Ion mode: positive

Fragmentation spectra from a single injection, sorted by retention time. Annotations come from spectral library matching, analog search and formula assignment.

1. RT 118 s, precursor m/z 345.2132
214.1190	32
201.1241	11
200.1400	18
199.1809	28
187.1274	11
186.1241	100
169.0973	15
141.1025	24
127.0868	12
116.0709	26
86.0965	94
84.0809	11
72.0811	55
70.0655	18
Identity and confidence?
Likely formula C15H28N4O5 ([M+H]+, ion C15H29N4O5+).
Structure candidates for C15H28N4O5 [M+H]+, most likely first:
  0.16 Asn-Val-Ile, CCC(C)C(NC(=O)C(NC(=O)C(N)CC(N)=O)C(C)C)C(=O)O
  0.06 Asn-Val-Leu, CC(C)CC(NC(=O)C(NC(=O)C(N)CC(N)=O)C(C)C)C(=O)O
  0.78 something else
Peak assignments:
  70.0655 C4H8N+
  72.0811 C4H10N+
  84.0809 C5H10N+
  86.0965 C5H12N+
  116.0709 C5H10NO2+
  127.0868 C6H11N2O+
  141.1025 C7H13N2O+
  169.0973 C8H13N2O2+
  186.1241 C8H16N3O2+
  199.1809 C11H23N2O+
  200.1400 C9H18N3O2+
  201.1241 C9H17N2O3+
  214.1190 C9H16N3O3+

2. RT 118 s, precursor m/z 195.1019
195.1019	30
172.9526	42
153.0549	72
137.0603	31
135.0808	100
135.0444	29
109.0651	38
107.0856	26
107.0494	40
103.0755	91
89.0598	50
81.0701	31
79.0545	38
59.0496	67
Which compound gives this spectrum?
The ion is best explained as C11H15O3+.
Peak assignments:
  59.0496 C3H7O+
  79.0545 C6H7+
  81.0701 C6H9+
  103.0755 C5H11O2+ (loss of C6H4O)
  107.0494 C7H7O+ (loss of C4H8O2)
  107.0856 C8H11+ (loss of C3H4O3)
  109.0651 C7H9O+ (loss of C4H6O2)
  135.0444 C8H7O2+ (loss of C3H8O)
  135.0808 C9H11O+ (loss of C2H4O2)
  137.0603 C8H9O2+ (loss of C3H6O)
  153.0549 C8H9O3+ (loss of C3H6)
  195.1019 precursor

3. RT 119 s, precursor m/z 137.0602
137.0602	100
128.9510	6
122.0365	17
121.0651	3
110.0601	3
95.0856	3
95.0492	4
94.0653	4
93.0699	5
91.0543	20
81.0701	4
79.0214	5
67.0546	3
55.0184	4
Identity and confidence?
Ion formula C8H9O2+; adduct and structure open.
Peak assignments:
  55.0184 C3H3O+ (loss of C5H6O)
  67.0546 C5H7+ (loss of C3H2O2)
  81.0701 C6H9+ (loss of C2O2)
  91.0543 C7H7+ (loss of CH2O2)
  93.0699 C7H9+ (loss of CO2)
  95.0492 C6H7O+ (loss of C2H2O)
  122.0365 C7H6O2+•
  137.0602 precursor

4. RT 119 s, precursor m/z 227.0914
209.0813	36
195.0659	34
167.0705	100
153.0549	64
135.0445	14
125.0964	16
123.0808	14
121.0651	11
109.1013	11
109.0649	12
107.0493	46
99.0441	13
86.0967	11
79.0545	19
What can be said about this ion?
Best formula C11H14O5 as [M+H]+; not identified further.
Peak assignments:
  79.0545 C6H7+
  99.0441 C5H7O2+
  107.0493 C7H7O+
  109.0649 C7H9O+
  109.1013 C8H13+
  121.0651 C8H9O+
  123.0808 C8H11O+
  125.0964 C8H13O+
  135.0445 C8H7O2+ (loss of C3H8O3)
  153.0549 C8H9O3+ (loss of C3H6O2)
  167.0705 C9H11O3+ (loss of C2H4O2)
  195.0659 C10H11O4+ (loss of CH4O)
  209.0813 C11H13O4+ (loss of H2O)

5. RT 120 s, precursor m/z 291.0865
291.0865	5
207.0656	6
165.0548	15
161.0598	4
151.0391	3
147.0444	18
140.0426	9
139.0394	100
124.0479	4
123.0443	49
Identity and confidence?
Level 2: epicatechin | C15H14O6 | [M+H]+ | Oc1cc(O)c2c(c1)OC(c1ccc(O)c(O)c1)C(O)C2 The spectrum does not separate it from 3`,4,4`,5,7-Pentahydroxyflavan (Oc1cc(O)c2c(c1)OC(c1ccc(O)c(O)c1)CC2O). Class: Phenylpropanoids and polyketides / Flavonoids.
Peak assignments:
  123.0443 C7H7O2+
  139.0394 C7H7O3+
  147.0444 C9H7O2+
  151.0391 C8H7O3+
  161.0598 C10H9O2+
  165.0548 C9H9O3+
  207.0656 C11H11O4+ (loss of C4H4O2)
  291.0865 precursor

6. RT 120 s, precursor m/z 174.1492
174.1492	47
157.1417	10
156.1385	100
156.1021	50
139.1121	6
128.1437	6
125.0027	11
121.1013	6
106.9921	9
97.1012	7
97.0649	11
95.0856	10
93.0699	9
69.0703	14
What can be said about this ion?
Ion formula C9H20NO2+; adduct and structure open.
Structure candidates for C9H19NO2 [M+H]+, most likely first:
  0.20 9-aminononanoic acid, NCCCCCCCCC(=O)O
  0.80 something else
Peak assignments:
  69.0703 C5H9+
  93.0699 C7H9+ (loss of C2H11NO2)
  95.0856 C7H11+ (loss of C2H9NO2)
  97.0649 C6H9O+ (loss of C3H11NO)
  97.1012 C7H13+ (loss of C2H7NO2)
  121.1013 C9H13+ (loss of 2 H2O + NH3)
  128.1437 C8H18N+ (loss of CH2O2)
  139.1121 C9H15O+ (loss of H2O + NH3)
  156.1385 C9H18NO+ (loss of H2O)
  174.1492 precursor

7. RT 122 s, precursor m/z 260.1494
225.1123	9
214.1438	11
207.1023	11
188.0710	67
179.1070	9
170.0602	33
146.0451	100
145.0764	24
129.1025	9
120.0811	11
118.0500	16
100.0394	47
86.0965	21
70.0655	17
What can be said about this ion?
Likely formula C12H21NO5 ([M+H]+, ion C12H22NO5+). Class: Carboxylic acids and derivatives.
Peak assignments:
  70.0655 C4H8N+
  86.0965 C5H12N+
  100.0394 C4H6NO2+
  118.0500 C4H8NO3+
  120.0811 C8H10N+
  146.0451 C5H8NO4+
  179.1070 C11H15O2+ (loss of CH7NO3)
  207.1023 C12H15O3+ (loss of 2 H2O + NH3)
  214.1438 C11H20NO3+ (loss of CH2O2)
  225.1123 C12H17O4+ (loss of H2O + NH3)

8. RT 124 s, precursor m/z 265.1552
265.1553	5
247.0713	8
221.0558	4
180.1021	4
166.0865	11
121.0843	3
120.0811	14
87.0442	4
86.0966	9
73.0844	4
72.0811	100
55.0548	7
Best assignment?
Level 3: C14H20N2O3 | [M+H]+ | Valylphenylalanine or isomer | CC(C)C(N)C(=O)NC(Cc1ccccc1)C(=O)O. (Organic acids and derivatives / Carboxylic acids and derivatives).
Peak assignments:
  55.0548 C4H7+
  72.0811 C4H10N+
  86.0966 C5H12N+
  120.0811 C8H10N+
  166.0865 C9H12NO2+ (loss of C5H9NO)
  265.1553 precursor
